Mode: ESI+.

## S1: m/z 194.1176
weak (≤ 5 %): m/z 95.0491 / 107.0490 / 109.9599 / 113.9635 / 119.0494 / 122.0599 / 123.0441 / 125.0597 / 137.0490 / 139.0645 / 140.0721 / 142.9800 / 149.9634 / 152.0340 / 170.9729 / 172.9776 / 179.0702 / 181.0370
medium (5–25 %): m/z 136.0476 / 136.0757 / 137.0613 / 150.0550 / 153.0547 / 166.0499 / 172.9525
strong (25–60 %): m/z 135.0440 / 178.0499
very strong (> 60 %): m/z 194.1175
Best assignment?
Composition C11H16NO2+; not identified further. Observed at 0.7 min.
Peak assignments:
- 194.1175 C11H16NO2+ (precursor)
- 150.0550 C8H8NO2+ loss of C3H8
- 136.0757 C8H10NO+ loss of C3H6O
- 135.0440 C8H7O2+ loss of C3H9N
- 125.0597 C7H9O2+ loss of C4H7N
- 123.0441 C7H7O2+ loss of C4H9N
- 122.0599 C7H8NO+ loss of C4H8O
- 119.0494 C8H7O+ loss of C3H9NO
- 107.0490 C7H7O+ loss of C4H9NO
- 95.0491 C6H7O+ loss of C5H9NO

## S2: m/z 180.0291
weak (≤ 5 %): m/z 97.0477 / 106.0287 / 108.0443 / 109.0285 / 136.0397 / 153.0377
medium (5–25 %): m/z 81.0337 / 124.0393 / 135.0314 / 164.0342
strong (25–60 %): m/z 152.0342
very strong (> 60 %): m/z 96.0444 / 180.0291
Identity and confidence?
Composition C8H6NO4+; not identified further. Observed at 0.8 min.
Peak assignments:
- 180.0291 C8H6NO4+ (precursor)
- 152.0342 C7H6NO3+ loss of CO
- 136.0397 C7H6NO2+ loss of CO2
- 135.0314 C7H5NO2+•
- 124.0393 C6H6NO2+ loss of C2O2
- 109.0285 C6H5O2+ loss of C2HNO2
- 108.0443 C6H6NO+ loss of C2O3
- 96.0444 C5H6NO+ loss of C3O3
- 81.0337 C5H5O+ loss of C3HNO3

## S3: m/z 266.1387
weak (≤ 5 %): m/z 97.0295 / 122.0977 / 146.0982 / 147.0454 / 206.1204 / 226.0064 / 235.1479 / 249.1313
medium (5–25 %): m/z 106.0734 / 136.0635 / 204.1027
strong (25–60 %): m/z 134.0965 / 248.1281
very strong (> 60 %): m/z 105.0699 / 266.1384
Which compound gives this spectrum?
Composition C14H20NO4+; not identified further. Observed at 0.8 min.
Peak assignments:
- 266.1384 C14H20NO4+ (precursor)
- 248.1281 C14H18NO3+ loss of H2O
- 204.1027 C12H14NO2+ loss of C2H6O2
- 134.0965 C9H12N+
- 105.0699 C8H9+

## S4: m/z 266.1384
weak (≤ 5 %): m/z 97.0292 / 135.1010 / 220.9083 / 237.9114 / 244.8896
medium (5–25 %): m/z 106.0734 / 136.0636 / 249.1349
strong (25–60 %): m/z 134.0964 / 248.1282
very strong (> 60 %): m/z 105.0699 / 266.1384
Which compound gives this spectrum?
Composition C14H20NO4+; not identified further. Observed at 0.9 min.
Peak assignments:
- 266.1384 C14H20NO4+ (precursor)
- 248.1282 C14H18NO3+ loss of H2O
- 134.0964 C9H12N+
- 105.0699 C8H9+
- 97.0292 C5H5O2+

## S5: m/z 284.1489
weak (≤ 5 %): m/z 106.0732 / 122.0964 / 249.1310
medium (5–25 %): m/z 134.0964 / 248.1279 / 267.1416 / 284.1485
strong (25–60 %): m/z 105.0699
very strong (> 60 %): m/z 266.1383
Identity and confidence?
Level 3: related to the [M+H]+ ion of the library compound, OCC(O)C(O)C(O)C(CO)NCCc1ccccc1, with -H2 (-2.0157 Da). Formula C14H21NO5, [M+H]+. Suggests two fewer hydrogens (one more ring or double bond). The formula is firmer than the structure. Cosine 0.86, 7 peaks. Observed at 0.8 min.
Peak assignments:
- 284.1485 C14H22NO5+ (precursor)
- 266.1383 C14H20NO4+ loss of H2O
- 248.1279 C14H18NO3+ loss of 2 H2O
- 134.0964 C9H12N+
- 122.0964 C8H12N+
- 105.0699 C8H9+

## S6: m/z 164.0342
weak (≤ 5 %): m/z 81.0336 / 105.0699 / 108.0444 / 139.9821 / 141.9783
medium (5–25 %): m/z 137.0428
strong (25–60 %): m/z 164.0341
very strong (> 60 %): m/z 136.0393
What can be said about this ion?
Composition C8H6NO3+; not identified further. Observed at 0.7 min.
Peak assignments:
- 164.0341 C8H6NO3+ (precursor)
- 136.0393 C7H6NO2+ loss of CO
Ranked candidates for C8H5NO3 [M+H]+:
- 6-hydroxy-1,3-benzoxazole-2-carbaldehyde, O=Cc1nc2ccc(O)cc2o1 (24%)
- 5-hydroxy-1,3-benzoxazole-2-carbaldehyde, O=Cc1nc2cc(O)ccc2o1 (12%)
- something else (64%)

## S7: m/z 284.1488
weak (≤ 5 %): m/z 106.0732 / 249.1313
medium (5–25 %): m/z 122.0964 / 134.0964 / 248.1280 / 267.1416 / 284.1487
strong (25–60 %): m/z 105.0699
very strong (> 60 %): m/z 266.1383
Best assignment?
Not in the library, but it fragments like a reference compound (OCC(O)C(O)C(O)C(CO)NCCc1ccccc1) offset by -2.0157 = -H2. So [M+H]+ of C14H21NO5. Most simply two fewer hydrogens (one more ring or double bond), position undetermined. The scaffold is a hypothesis. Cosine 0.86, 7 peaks. Observed at 0.9 min.
Peak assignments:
- 284.1487 C14H22NO5+ (precursor)
- 266.1383 C14H20NO4+ loss of H2O
- 248.1280 C14H18NO3+ loss of 2 H2O
- 134.0964 C9H12N+
- 122.0964 C8H12N+
- 105.0699 C8H9+

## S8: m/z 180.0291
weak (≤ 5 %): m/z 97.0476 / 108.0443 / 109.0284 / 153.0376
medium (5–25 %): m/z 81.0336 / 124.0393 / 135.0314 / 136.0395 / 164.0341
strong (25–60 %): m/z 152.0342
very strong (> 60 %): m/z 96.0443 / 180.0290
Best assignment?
Composition C8H6NO4+; not identified further. Observed at 0.7 min.
Peak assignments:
- 180.0290 C8H6NO4+ (precursor)
- 152.0342 C7H6NO3+ loss of CO
- 136.0395 C7H6NO2+ loss of CO2
- 135.0314 C7H5NO2+•
- 124.0393 C6H6NO2+ loss of C2O2
- 109.0284 C6H5O2+ loss of C2HNO2
- 108.0443 C6H6NO+ loss of C2O3
- 96.0443 C5H6NO+ loss of C3O3
- 81.0336 C5H5O+ loss of C3HNO3
Ranked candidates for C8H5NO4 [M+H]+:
- 7-hydroxy-4H-1,4-benzoxazine-2,3-dione, O=c1[nH]c2ccc(O)cc2oc1=O (28%)
- something else (72%)

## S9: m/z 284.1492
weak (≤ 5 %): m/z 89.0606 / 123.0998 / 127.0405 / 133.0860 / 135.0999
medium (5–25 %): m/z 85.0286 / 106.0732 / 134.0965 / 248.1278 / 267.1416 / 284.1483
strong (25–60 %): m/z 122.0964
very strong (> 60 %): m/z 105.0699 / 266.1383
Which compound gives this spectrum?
Likely formula C14H21NO5 ([M+H]+, ion C14H22NO5+). Observed at 1.0 min.
Peak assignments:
- 284.1483 C14H22NO5+ (precursor)
- 266.1383 C14H20NO4+ loss of H2O
- 248.1278 C14H18NO3+ loss of 2 H2O
- 134.0965 C9H12N+
- 122.0964 C8H12N+
- 105.0699 C8H9+
- 85.0286 C4H5O2+
Ranked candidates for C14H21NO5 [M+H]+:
- OCC1OC(NCCc2ccccc2)C(O)C(O)C1O (in silico) (16%)
- something else (84%)

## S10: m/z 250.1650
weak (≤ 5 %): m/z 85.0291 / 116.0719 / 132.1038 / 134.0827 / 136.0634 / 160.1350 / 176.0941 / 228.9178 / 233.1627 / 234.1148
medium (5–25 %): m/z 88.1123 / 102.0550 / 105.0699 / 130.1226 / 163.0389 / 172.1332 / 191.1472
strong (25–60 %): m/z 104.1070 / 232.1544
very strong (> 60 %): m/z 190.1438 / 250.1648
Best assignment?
Likely formula C11H23NO5 ([M+H]+, ion C11H24NO5+). Observed at 0.8 min.
Peak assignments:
- 250.1648 C11H24NO5+ (precursor)
- 232.1544 C11H22NO4+ loss of H2O
- 190.1438 C9H20NO3+ loss of C2H4O2
- 172.1332 C9H18NO2+ loss of C2H6O3
- 130.1226 C7H16NO+
- 105.0699 C8H9+
- 104.1070 C5H14NO+
- 102.0550 C4H8NO2+
- 88.1123 C5H14N+
- 85.0291 C4H5O2+

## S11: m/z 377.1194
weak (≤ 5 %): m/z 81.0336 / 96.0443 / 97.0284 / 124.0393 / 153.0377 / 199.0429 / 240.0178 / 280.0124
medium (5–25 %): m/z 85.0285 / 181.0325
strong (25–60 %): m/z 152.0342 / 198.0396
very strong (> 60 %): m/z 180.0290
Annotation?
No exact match. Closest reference: HMBOA + O-Hex, COc1ccc2c(c1)OC(OC1OC(CO)C(O)C(O)C1O)C(=O)N2 ([M+NH4]+ 375.1398), shifted by +1.9793 (+O -CH2). Ion C14H21N2O10+, neutral C14H17NO10. The formula is firmer than the structure. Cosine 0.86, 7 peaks. Observed at 0.8 min.
Peak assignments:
- 198.0396 C8H8NO5+
- 180.0290 C8H6NO4+
- 152.0342 C7H6NO3+
- 124.0393 C6H6NO2+
- 97.0284 C5H5O2+
- 85.0285 C4H5O2+
- 81.0336 C5H5O+

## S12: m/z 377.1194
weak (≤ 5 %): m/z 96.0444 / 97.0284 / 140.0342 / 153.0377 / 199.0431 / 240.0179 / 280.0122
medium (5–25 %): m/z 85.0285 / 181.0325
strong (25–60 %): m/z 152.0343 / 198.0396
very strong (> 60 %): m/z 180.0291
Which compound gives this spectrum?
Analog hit: HMBOA + O-Hex | COc1ccc2c(c1)OC(OC1OC(CO)C(O)C(O)C1O)C(=O)N2 | [M+NH4]+ | delta +1.9793 | +O -CH2. So [M+NH4]+ of C14H17NO10. The link is tentative. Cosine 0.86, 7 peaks. Observed at 0.9 min.
Peak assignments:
- 198.0396 C8H8NO5+
- 180.0291 C8H6NO4+
- 152.0343 C7H6NO3+
- 97.0284 C5H5O2+
- 85.0285 C4H5O2+

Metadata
Organism: Zea mays
Acquired on: Q-Exactive
Preparation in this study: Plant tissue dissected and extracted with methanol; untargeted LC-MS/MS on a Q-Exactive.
Treatment: untreated control
Extract: methanol
Material: corn plant tissue
Project: Corn-Bacillus Interaction V
Keywords: Metabolomics, LC-MS/MS, Corn, Plant Microbe interaction
